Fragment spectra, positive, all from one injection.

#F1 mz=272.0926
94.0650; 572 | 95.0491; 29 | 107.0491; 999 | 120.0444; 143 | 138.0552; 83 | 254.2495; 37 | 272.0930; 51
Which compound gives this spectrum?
Likely formula C15H13NO4 ([M+H]+, ion C15H14NO4+). (p = 0.89). Retention 4.8 min.
Chance of each structure for C15H13NO4 [M+H]+: 4-[[2-(4-hydroxyphenyl)acetyl]amino]benzoic acid, O=C(Cc1ccc(O)cc1)Nc1ccc(C(=O)O)cc1: 0.30 | 3-[[2-(4-hydroxyphenyl)acetyl]amino]benzoic acid, O=C(Cc1ccc(O)cc1)Nc1cccc(C(=O)O)c1: 0.22 | 4-[[2-(3-hydroxyphenyl)acetyl]amino]benzoic acid, O=C(Cc1cccc(O)c1)Nc1ccc(C(=O)O)cc1: 0.10 | something else: 0.38
Peaks: 94.0650 C6H8N+ (loss of C9H6O4) | 107.0491 C7H7O+ (loss of C8H7NO3) | 120.0444 C7H6NO+ (loss of C8H8O3) | 138.0552 C7H8NO2+ (loss of C8H6O2) | 272.0930 precursor

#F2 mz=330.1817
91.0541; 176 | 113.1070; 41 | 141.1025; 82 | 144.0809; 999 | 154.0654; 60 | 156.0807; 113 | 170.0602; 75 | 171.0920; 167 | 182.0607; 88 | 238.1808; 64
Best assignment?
Likely formula C18H23N3O3 ([M+H]+, ion C18H24N3O3+). (p = 0.98). Retention 4.8 min.
Chance of each structure for C18H23N3O3 [M+H]+: CC(C)CC(NC(=O)C1Cc2c([nH]c3ccccc23)CN1)C(=O)O (in silico): 0.10 | CCC(C)C(NC(=O)C1Cc2c([nH]c3ccccc23)CN1)C(=O)O (in silico): 0.03 | something else: 0.87
Peaks: 91.0541 C7H7+ | 113.1070 C6H13N2+ | 141.1025 C7H13N2O+ (loss of C11H11NO2) | 144.0809 C10H10N+ (loss of C8H14N2O3) | 154.0654 C11H8N+ (loss of C7H16N2O3) | 156.0807 C11H10N+ (loss of C7H14N2O3) | 170.0602 C11H8NO+ (loss of C7H16N2O2) | 171.0920 C11H11N2+ (loss of C7H13NO3) | 182.0607 C12H8NO+ (loss of C6H16N2O2)

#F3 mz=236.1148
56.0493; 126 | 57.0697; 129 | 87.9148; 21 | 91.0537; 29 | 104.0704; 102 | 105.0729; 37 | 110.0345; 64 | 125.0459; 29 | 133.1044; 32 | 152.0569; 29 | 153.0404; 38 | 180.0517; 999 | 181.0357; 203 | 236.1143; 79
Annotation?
Composition C10H14N5O2+; not identified further. (p = 0.99). Retention 4.8 min.
Peaks: 56.0493 C3H6N+ (loss of C7H8N4O2) | 57.0697 C4H9+ (loss of C6H5N5O2) | 104.0704 C4H10NO2+ (loss of C6H4N4) | 110.0345 C4H4N3O+ (loss of C6H10N2O) | 180.0517 C6H6N5O2+ (loss of C4H8) | 236.1143 precursor

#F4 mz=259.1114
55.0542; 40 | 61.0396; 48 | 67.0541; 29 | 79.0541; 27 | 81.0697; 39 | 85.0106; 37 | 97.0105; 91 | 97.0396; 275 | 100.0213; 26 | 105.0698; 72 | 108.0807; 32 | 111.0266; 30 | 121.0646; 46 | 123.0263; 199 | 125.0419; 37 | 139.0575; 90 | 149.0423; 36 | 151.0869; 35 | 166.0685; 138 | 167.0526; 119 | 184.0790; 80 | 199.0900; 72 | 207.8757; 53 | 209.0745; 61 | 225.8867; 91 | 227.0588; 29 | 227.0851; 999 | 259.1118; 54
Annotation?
Level 2: C11H18N2O3S | [M+H]+ | COC(=O)CCCCC1SCC2NC(=O)NC21. Retention 4.8 min.
Peaks: 67.0541 C5H7+ (loss of C6H12N2O3S) | 79.0541 C6H7+ (loss of C5H12N2O3S) | 81.0697 C6H9+ (loss of C5H10N2O3S) | 85.0106 C4H5S+ (loss of C7H14N2O3) | 97.0105 C5H5S+ (loss of C6H14N2O3) | 97.0396 C4H5N2O+ (loss of C7H14O2S) | 100.0213 C4H6NS+ (loss of C7H13NO3) | 105.0698 C8H9+ (loss of C3H10N2O3S) | 108.0807 C7H10N+ (loss of C4H9NO3S) | 111.0266 C6H7S+ (loss of C5H12N2O3) | 121.0646 C8H9O+ (loss of C3H10N2O2S) | 123.0263 C7H7S+ (loss of C4H12N2O3) | 125.0419 C7H9S+ (loss of C4H10N2O3) | 139.0575 C8H11S+ (loss of C3H8N2O3) | 149.0423 C9H9S+ (loss of C2H10N2O3) | 151.0869 C8H11N2O+ (loss of C3H8O2S) | 166.0685 C9H12NS+ (loss of C2H7NO3) | 167.0526 C9H11OS+ (loss of C2H8N2O2) | 184.0790 C9H14NOS+ (loss of C2H5NO2) | 199.0900 C9H15N2OS+ (loss of C2H4O2) | 209.0745 C10H13N2OS+ (loss of CH6O2) | 227.0851 C10H15N2O2S+ (loss of CH4O) | 259.1118 precursor

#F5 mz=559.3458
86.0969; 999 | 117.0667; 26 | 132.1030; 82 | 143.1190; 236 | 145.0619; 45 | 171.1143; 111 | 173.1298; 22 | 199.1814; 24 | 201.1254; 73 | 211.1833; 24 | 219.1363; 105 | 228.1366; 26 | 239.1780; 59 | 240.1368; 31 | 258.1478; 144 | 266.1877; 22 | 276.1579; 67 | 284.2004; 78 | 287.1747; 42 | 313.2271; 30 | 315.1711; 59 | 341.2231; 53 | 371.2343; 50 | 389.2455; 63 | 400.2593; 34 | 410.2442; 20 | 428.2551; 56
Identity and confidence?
Likely formula C25H46N6O8 ([M+H]+, ion C25H47N6O8+). (p = 0.92). Retention 4.9 min.
Peaks: 86.0969 C5H12N+ | 219.1363 C12H17N3O+• | 284.2004 C19H26NO+ | 287.1747 C17H23N2O2+ | 428.2551 C24H34N3O4+ (loss of CH13N3O4)

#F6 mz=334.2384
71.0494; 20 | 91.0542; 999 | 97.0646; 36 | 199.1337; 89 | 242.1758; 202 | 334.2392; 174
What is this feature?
Composition C20H32NO3+; not identified further. (p = 1.00). Retention 4.9 min.
Chance of each structure for C20H32NO3 [M]+: C[N+](C)(CCCCC(=O)CCCCCC(=O)O)Cc1ccccc1 (in silico): 0.11 | something else: 0.89
Peaks: 91.0542 C7H7+ | 199.1337 C11H19O3+ (loss of C9H13N) | 242.1758 C13H24NO3+ (loss of C7H8) | 334.2392 precursor

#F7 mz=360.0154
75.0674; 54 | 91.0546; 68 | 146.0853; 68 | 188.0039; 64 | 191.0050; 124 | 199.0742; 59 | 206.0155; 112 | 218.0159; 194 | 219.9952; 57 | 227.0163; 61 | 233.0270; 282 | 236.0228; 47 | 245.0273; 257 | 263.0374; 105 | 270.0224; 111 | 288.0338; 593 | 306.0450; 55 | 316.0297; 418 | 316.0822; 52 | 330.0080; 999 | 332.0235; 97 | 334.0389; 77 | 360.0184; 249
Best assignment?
Unknown. Retention 4.9 min.

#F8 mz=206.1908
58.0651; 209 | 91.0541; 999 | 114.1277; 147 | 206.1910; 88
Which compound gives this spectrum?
Likely formula C14H23N ([M+H]+, ion C14H24N+). Class: Benzene and substituted derivatives. (p = 0.91). Retention 4.9 min.
Chance of each structure: N-benzylheptan-1-amine, CCCCCCCNCc1ccccc1 as [M+H]+: 0.06 | benzyl-dimethyl-(3-methylbutyl)azanium, CC(C)CC[N+](C)(C)Cc1ccccc1 as [M]+: 0.03 | Phenylpropylaminopentane, CCCNC(CCC)Cc1ccccc1 as [M+H]+: 0.03 | something else: 0.88
Peaks: 58.0651 C3H8N+ (loss of C11H16) | 91.0541 C7H7+ (loss of C7H17N) | 114.1277 C7H16N+ (loss of C7H8) | 206.1910 precursor

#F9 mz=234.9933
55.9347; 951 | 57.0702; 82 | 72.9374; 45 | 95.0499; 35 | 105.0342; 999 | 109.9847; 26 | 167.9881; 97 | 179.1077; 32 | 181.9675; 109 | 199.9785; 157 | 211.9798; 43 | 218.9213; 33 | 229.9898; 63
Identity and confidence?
Unknown. Retention 5.0 min.

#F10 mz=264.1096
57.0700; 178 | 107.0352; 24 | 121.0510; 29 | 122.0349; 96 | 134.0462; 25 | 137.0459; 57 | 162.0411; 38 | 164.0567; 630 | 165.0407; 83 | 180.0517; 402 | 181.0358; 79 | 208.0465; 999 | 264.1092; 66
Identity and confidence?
Likely formula C11H13N5O3 ([M+H]+, ion C11H14N5O3+). Class: Pteridines and derivatives. (p = 1.00). Retention 5.0 min.
Peaks: 57.0700 C4H9+ | 122.0349 C5H4N3O+ (loss of C6H10N2O2) | 137.0459 C5H5N4O+ (loss of C6H9NO2) | 164.0567 C6H6N5O+ (loss of C5H8O2) | 165.0407 C6H5N4O2+ (loss of C5H9NO) | 180.0517 C6H6N5O2+ (loss of C5H8O) | 181.0358 C6H5N4O3+ (loss of C5H9N) | 208.0465 C7H6N5O3+ (loss of C4H8) | 264.1092 precursor

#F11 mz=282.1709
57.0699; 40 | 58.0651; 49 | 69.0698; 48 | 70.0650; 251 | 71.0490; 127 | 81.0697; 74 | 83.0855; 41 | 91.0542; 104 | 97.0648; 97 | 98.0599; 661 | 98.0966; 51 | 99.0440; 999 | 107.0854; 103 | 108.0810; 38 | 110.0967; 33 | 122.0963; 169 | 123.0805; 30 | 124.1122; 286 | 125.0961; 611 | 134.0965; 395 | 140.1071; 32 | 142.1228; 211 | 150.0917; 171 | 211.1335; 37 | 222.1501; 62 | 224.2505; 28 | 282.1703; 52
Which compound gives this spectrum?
Composition C15H24NO4+; not identified further. (p = 0.98). Retention 5.0 min.
Peaks: 58.0651 C3H8N+ | 69.0698 C5H9+ | 70.0650 C4H8N+ | 71.0490 C4H7O+ | 81.0697 C6H9+ | 83.0855 C6H11+ (loss of C9H13NO4) | 91.0542 C7H7+ (loss of C8H17NO4) | 97.0648 C6H9O+ (loss of C9H15NO3) | 98.0599 C5H8NO+ (loss of C10H16O3) | 98.0966 C6H12N+ (loss of C9H12O4) | 99.0440 C5H7O2+ (loss of C10H17NO2) | 107.0854 C8H11+ (loss of C7H13NO4) | 122.0963 C8H12N+ (loss of C7H12O4) | 124.1122 C8H14N+ (loss of C7H10O4) | 125.0961 C8H13O+ (loss of C7H11NO3) | 134.0965 C9H12N+ (loss of C6H12O4) | 142.1228 C8H16NO+ (loss of C7H8O3) | 150.0917 C9H12NO+ (loss of C6H12O3) | 282.1703 precursor

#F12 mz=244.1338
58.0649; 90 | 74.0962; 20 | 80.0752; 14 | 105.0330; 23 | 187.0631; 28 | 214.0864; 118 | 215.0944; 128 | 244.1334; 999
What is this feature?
Likely formula C15H17NO2 ([M+H]+, ion C15H18NO2+). (p = 0.70). Retention 5.1 min.
Chance of each structure for C15H17NO2 [M+H]+: 2-(4-Ethoxy-3,5-dimethyl-phenyl)-pyridin-3-ol, CCOc1c(C)cc(-c2ncccc2O)cc1C: 0.13 | CCCc1c(O)c2cccc3c2n(c1=O)CCC3: 0.06 | 7-ethoxy-2,3,4,10-tetrahydro-1H-acridin-9-one, CCOc1ccc2[nH]c3c(c(=O)c2c1)CCCC3: 0.04 | 5-butan-2-yl-7-methyl-[1,3]dioxolo[4,5-g]isoquinoline, CCC(C)c1nc(C)cc2cc3c(cc12)OCO3: 0.03 | something else: 0.74
Peaks: 58.0649 C3H8N+ (loss of C12H10O2) | 74.0962 C4H12N+ (loss of C11H6O2) | 105.0330 C7H5O+ (loss of C8H13NO) | 187.0631 C11H9NO2+• | 214.0864 C13H12NO2+ (loss of C2H6) | 215.0944 C13H13NO2+• | 244.1334 precursor

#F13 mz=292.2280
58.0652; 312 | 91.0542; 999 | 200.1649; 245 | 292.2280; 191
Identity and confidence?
Likely formula C18H30NO2 ([M]+, ion C18H30NO2+). (p = 0.92). Retention 5.2 min.
Chance of each structure for C18H30NO2 [M]+: C[N+](C)(CCCCCCCCC(=O)O)Cc1ccccc1 (in silico): 0.13 | something else: 0.87
Peaks: 58.0652 C3H8N+ | 91.0542 C7H7+ | 200.1649 C11H22NO2+ (loss of C7H8) | 292.2280 precursor

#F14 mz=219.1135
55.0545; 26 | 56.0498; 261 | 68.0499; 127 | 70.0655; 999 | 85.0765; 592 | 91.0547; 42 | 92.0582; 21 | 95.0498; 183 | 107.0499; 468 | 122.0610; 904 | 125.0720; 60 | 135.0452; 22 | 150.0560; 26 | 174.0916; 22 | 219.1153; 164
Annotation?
Composition C12H15N2O2+; not identified further. (p = 0.96). Retention 5.2 min.
Peaks: 56.0498 C3H6N+ (loss of C9H9NO2) | 68.0499 C4H6N+ (loss of C8H9NO2) | 70.0655 C4H8N+ (loss of C8H7NO2) | 85.0765 C4H9N2+ (loss of C8H6O2) | 91.0547 C7H7+ (loss of C5H8N2O2) | 95.0498 C6H7O+ (loss of C6H8N2O) | 107.0499 C7H7O+ (loss of C5H8N2O) | 122.0610 C7H8NO+ (loss of C5H7NO) | 219.1153 precursor

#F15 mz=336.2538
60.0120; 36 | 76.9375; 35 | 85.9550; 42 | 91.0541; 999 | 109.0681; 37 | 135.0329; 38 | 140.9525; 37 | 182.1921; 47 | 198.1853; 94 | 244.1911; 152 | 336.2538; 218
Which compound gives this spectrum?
Composition C20H34NO3+; not identified further. (p = 1.00). Retention 5.3 min.
Peaks: 91.0541 C7H7+ | 198.1853 C12H24NO+ (loss of C8H10O2) | 244.1911 C13H26NO3+ (loss of C7H8) | 336.2538 precursor

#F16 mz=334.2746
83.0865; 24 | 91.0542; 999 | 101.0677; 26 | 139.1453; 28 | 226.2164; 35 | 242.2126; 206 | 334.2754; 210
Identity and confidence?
Likely formula C21H36NO2 ([M]+, ion C21H36NO2+). (p = 0.94). Retention 5.3 min.
Chance of each structure for C21H36NO2 [M]+: C[N+](C)(CCCCCCCCCCCC(=O)O)Cc1ccccc1 (in silico): 0.23 | something else: 0.77
Peaks: 91.0542 C7H7+ | 334.2754 precursor

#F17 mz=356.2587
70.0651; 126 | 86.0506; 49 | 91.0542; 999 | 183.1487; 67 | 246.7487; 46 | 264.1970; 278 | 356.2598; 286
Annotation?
Composition C23H34NO2+; not identified further. (p = 0.93). Retention 5.3 min.
Chance of each structure for C23H33NO2 [M+H]+: O=C(CCC1CCCCC1)C1CC2COCC(C1)N2Cc1ccccc1: 0.12 | something else: 0.88
Peaks: 70.0651 C4H8N+ | 91.0542 C7H7+ | 356.2598 precursor

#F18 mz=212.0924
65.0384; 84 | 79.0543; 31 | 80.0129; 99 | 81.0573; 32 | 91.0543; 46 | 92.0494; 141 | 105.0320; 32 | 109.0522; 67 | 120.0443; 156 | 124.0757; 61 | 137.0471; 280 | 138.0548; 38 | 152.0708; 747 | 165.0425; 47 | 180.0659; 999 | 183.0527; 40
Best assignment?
Composition C10H14NO4+; not identified further. Class: Benzene and substituted derivatives. (p = 1.00). Retention 5.4 min.
Peaks: 65.0384 C5H5+ (loss of C5H9NO4) | 80.0129 C4H2NO+ (loss of C6H12O3) | 91.0543 C7H7+ (loss of C3H7NO4) | 92.0494 C6H6N+ (loss of C4H8O4) | 120.0443 C7H6NO+ (loss of C3H8O3) | 124.0757 C7H10NO+ (loss of C3H4O3) | 137.0471 C7H7NO2+• | 152.0708 C8H10NO2+ (loss of C2H4O2) | 180.0659 C9H10NO3+ (loss of CH4O)

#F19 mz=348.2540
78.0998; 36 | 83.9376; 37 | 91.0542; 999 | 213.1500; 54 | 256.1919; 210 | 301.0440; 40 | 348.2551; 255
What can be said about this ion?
Likely formula C21H34NO3 ([M]+, ion C21H34NO3+). (p = 0.92). Retention 5.5 min.
Peaks: 91.0542 C7H7+ | 348.2551 precursor

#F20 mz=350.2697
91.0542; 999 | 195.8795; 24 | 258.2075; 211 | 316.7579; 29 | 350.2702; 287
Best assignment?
Composition C21H36NO3+; not identified further. (p = 1.00). Retention 5.5 min.
Peaks: 91.0542 C7H7+ | 350.2702 precursor

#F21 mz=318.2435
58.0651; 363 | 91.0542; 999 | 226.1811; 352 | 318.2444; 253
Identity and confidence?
Composition C20H32NO2+; not identified further. (p = 1.00). Retention 5.6 min.
Peaks: 58.0651 C3H8N+ | 91.0542 C7H7+ | 318.2444 precursor

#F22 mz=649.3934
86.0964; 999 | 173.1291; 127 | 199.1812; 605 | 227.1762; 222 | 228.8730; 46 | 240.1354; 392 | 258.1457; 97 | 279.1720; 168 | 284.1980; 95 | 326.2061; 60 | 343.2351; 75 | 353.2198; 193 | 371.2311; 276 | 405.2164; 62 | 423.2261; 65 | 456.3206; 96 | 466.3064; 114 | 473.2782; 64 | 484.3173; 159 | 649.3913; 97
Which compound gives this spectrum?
Likely formula C32H52N6O8 ([M+H]+, ion C32H53N6O8+). (p = 0.99). Retention 5.6 min.
Peaks: 86.0964 C5H12N+ | 173.1291 C8H17N2O2+ | 199.1812 C11H23N2O+ | 227.1762 C12H23N2O2+ | 240.1354 C13H20O4+• | 279.1720 C18H21N3+• | 466.3064 C28H40N3O3+ (loss of C4H13N3O5) | 473.2782 C30H37N2O3+ (loss of C2H16N4O5) | 484.3173 C28H42N3O4+ (loss of C4H11N3O4) | 649.3913 precursor

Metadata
Organism or sample type: Burkholderia
Acquired on: Orbitrap ID-X
Sample metadata: method: Orbitrap ID-X LC-MS/MS; extract: butanol; genotype: empty vector control
Data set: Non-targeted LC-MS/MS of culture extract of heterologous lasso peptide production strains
